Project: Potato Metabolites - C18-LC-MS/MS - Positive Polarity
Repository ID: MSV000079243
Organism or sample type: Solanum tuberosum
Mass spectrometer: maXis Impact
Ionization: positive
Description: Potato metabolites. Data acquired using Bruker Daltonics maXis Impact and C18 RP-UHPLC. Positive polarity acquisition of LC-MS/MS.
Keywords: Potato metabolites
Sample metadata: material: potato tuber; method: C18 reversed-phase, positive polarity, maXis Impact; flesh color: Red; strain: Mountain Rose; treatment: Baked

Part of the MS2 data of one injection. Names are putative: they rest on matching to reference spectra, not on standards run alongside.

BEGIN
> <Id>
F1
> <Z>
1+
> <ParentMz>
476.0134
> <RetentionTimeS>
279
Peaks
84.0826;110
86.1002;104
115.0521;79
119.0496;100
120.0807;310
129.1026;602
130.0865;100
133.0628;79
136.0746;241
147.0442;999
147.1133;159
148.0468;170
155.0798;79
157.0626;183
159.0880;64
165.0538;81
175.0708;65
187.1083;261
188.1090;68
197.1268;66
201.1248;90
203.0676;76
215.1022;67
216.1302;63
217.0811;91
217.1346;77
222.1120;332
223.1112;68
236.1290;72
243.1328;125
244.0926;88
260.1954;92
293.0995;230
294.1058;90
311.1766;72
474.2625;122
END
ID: Ion formula C10H17N5O11P3+; adduct and structure open. (p = 1.00).
Assigned peaks: m/z 244.0926 C9H14N3O5+; m/z 243.1328 C9H17N5O3+•; m/z 217.0811 C8H13N2O5+; m/z 215.1022 C9H15N2O4+; m/z 201.1248 C9H17N2O3+; m/z 187.1083 C8H15N2O3+; m/z 175.0708 C6H11N2O4+; m/z 159.0880 C5H11N4O2+; m/z 157.0626 C4H14O4P+; m/z 147.1133 C6H15N2O2+; m/z 130.0865 C6H12NO2+

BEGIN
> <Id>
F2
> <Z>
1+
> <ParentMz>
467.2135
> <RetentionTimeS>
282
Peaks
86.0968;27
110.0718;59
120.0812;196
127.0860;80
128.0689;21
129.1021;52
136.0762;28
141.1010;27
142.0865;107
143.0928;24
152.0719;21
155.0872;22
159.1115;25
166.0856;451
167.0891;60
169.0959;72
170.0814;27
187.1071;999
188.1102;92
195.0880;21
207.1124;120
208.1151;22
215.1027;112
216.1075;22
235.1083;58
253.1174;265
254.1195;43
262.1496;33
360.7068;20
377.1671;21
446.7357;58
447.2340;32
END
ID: C21H31N4O8+; most likely C21H30N4O8 as [M+H]+. No structure assigned. (p = 0.98).
Structure candidates for C21H30N4O8 [M+H]+, most likely first: CC(C)C(NC(=O)C(N)CC(=O)O)C(=O)NC(CO)C(=O)NC(Cc1ccccc1)C(=O)O (in silico), p=0.17; O=CNC(CCCCNCC(=O)O)C(=O)NC(CO)C(=O)NC(Cc1ccccc1)C(=O)O (in silico), p=0.03; something else, p=0.80
Assigned peaks: m/z 253.1174 C12H17N2O4+; m/z 235.1083 C12H15N2O3+; m/z 215.1027 C9H15N2O4+; m/z 207.1124 C11H15N2O2+; m/z 187.1071 C8H15N2O3+; m/z 166.0856 C9H12NO2+; m/z 142.0865 C7H12NO2+; m/z 127.0860 C6H11N2O+; m/z 110.0718 C5H8N3+

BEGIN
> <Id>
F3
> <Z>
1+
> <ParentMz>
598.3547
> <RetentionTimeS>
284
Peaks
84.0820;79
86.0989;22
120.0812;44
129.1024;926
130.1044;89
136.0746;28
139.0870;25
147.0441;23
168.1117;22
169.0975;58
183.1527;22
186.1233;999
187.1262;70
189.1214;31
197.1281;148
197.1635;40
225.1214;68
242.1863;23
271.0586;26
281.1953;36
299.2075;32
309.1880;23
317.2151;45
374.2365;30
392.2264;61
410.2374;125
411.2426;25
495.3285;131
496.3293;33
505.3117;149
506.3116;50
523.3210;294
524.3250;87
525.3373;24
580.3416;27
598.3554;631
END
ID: C27H48N7O8+; most likely C27H47N7O8 as [M+H]+. No structure assigned. (p = 0.90).
Assigned peaks: m/z 598.3554 C27H48N7O8+ precursor; m/z 523.3210 C25H43N6O6+ (loss of C2H5NO2); m/z 506.3116 C24H40N7O5+ (loss of C3H8O3); m/z 505.3117 C25H41N6O5+ (loss of C2H7NO3); m/z 495.3285 C24H43N6O5+; m/z 197.1281 C10H17N2O2+; m/z 186.1233 C8H16N3O2+; m/z 169.0975 C8H13N2O2+; m/z 84.0820 C5H10N+

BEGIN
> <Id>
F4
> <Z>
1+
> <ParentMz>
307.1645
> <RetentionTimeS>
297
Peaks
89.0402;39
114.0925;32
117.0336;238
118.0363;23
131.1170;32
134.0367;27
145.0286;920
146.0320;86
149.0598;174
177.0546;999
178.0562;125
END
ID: Level 2: N-(4-acetamidobutyl)-3-(4-hydroxy-3-methoxyphenyl)prop-2-enamide | C16H22N2O4 | [M+H]+ | c1cc(C=CC(=O)NCCCCNC(C)=O)cc(OC)c1O.
Assigned peaks: m/z 177.0546 C10H9O3+ feruloyl acylium; m/z 149.0598 C9H9O2+ (*C=Cc1ccc(O)c(OC)c1); m/z 145.0286 C9H5O2+; m/z 131.1170 C6H15N2O+ (*NCCCCNC(C)=O); m/z 117.0336 C8H5O+; m/z 114.0925 C6H12NO+ (*CCCCNC(C)=O)

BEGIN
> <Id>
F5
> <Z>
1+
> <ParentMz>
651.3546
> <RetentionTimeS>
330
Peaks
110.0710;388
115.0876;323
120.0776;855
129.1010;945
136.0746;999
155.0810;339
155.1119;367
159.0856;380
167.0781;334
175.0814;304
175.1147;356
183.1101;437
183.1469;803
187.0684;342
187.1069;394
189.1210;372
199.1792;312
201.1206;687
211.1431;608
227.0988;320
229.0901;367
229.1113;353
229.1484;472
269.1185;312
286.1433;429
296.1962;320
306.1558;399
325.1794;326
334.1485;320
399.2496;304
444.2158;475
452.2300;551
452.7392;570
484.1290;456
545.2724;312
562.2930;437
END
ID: Level 4: C37H43FN8O2 | [M+H]+.
Assigned peaks: m/z 562.2930 C33H36N7O2+ (loss of C4H8FN); m/z 545.2724 C35H34FN4O+; m/z 306.1558 C12H18N8O2+•; m/z 296.1962 C13H24N6O2+•; m/z 269.1185 C15H14FN4+; m/z 229.1113 C9H14FN4O2+; m/z 155.0810 C7H11N2O2+; m/z 115.0876 C5H11N2O+; m/z 110.0710 C5H8N3+

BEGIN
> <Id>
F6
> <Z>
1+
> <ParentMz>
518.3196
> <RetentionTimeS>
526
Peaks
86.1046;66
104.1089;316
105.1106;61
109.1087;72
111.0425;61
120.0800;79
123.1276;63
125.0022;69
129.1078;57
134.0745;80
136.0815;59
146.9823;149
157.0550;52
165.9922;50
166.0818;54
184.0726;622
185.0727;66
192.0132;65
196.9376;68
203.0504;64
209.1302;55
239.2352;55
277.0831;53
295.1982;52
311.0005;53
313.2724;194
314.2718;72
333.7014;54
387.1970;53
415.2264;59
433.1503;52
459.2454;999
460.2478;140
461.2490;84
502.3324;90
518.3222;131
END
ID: Lipid LPC 16:0 (C24H50NO7P, [M+Na]+); chains and positions are not fixed. (p = 0.93).
Assigned peaks: m/z 518.3222 C24H50NNaO7P+ precursor; m/z 459.2454 C21H41NaO7P+ (loss of C3H9N); m/z 313.2724 C19H37O3+; m/z 146.9823 C2H5NaO4P+; m/z 111.0425 C4H8NaO2+

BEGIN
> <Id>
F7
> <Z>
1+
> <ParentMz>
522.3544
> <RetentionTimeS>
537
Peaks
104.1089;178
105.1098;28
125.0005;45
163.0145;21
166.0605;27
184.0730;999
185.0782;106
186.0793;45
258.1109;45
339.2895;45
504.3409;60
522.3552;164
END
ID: Ion formula C26H53NO7P+; adduct and structure open. (p = 1.00).
Assigned peaks: m/z 522.3552 C26H53NO7P+ precursor; m/z 339.2895 C21H39O3+; m/z 184.0730 C5H15NO4P+; m/z 125.0005 C2H6O4P+

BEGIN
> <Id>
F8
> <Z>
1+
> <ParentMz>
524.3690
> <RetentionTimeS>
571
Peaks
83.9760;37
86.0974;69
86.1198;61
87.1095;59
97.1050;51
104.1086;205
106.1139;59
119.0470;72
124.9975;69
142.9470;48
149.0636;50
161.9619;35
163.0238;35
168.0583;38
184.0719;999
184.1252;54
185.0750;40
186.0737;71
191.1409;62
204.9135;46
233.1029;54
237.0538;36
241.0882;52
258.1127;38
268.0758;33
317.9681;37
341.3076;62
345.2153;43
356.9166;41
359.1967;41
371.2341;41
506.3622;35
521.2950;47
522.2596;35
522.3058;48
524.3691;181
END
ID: Ion formula C26H55NO7P+; adduct and structure open. Class: Glycerophospholipids. (p = 1.00).
Assigned peaks: m/z 524.3691 C26H55NO7P+ precursor; m/z 184.0719 C9H12O4+•; m/z 86.0974 C5H12N+

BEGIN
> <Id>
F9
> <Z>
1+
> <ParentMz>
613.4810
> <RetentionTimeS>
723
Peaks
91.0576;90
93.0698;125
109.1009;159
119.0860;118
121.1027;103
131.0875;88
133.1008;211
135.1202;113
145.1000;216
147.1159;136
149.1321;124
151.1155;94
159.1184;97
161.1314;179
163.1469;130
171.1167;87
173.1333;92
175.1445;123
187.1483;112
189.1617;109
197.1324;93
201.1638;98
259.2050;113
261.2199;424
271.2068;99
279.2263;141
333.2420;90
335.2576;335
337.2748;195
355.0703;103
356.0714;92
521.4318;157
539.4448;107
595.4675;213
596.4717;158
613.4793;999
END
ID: C39H65O5+; most likely C39H64O5 as [M+H]+. No structure assigned. Class: Glycerolipids. (p = 0.94).
Assigned peaks: m/z 613.4793 C39H65O5+ precursor; m/z 539.4448 C36H59O3+ (loss of C3H6O2); m/z 521.4318 C36H57O2+ (loss of C3H8O3); m/z 337.2748 C21H37O3+; m/z 335.2576 C21H35O3+; m/z 333.2420 C21H33O3+; m/z 271.2068 C19H27O+; m/z 261.2199 C18H29O+; m/z 259.2050 C18H27O+; m/z 201.1638 C15H21+; m/z 197.1324 C15H17+; m/z 187.1483 C14H19+; m/z 173.1333 C13H17+; m/z 171.1167 C13H15+; m/z 161.1314 C12H17+; m/z 149.1321 C11H17+; m/z 147.1159 C11H15+; m/z 133.1008 C10H13+; m/z 119.0860 C9H11+; m/z 109.1009 C8H13+; m/z 93.0698 C7H9+

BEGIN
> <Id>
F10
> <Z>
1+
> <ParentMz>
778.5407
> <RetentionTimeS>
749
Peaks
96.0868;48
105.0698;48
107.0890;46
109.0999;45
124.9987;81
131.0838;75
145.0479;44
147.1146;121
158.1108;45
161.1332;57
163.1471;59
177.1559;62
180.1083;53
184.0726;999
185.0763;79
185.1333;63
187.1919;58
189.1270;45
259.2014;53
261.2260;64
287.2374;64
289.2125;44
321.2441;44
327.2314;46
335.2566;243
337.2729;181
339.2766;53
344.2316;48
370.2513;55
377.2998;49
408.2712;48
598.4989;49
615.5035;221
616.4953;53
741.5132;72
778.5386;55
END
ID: [M+H]+ of PC 36:6, C44H76NO8P (rule-based lipid annotation).
Assigned peaks: m/z 778.5386 C44H77NO8P+ precursor; m/z 616.4953 C38H66NO5+; m/z 337.2729 C21H37O3+; m/z 335.2566 C21H35O3+; m/z 321.2441 C20H33O3+; m/z 287.2374 C20H31O+; m/z 189.1270 C13H17O+; m/z 185.1333 C14H17+; m/z 184.0726 C5H15NO4P+; m/z 163.1471 C12H19+; m/z 161.1332 C12H17+; m/z 105.0698 C8H9+
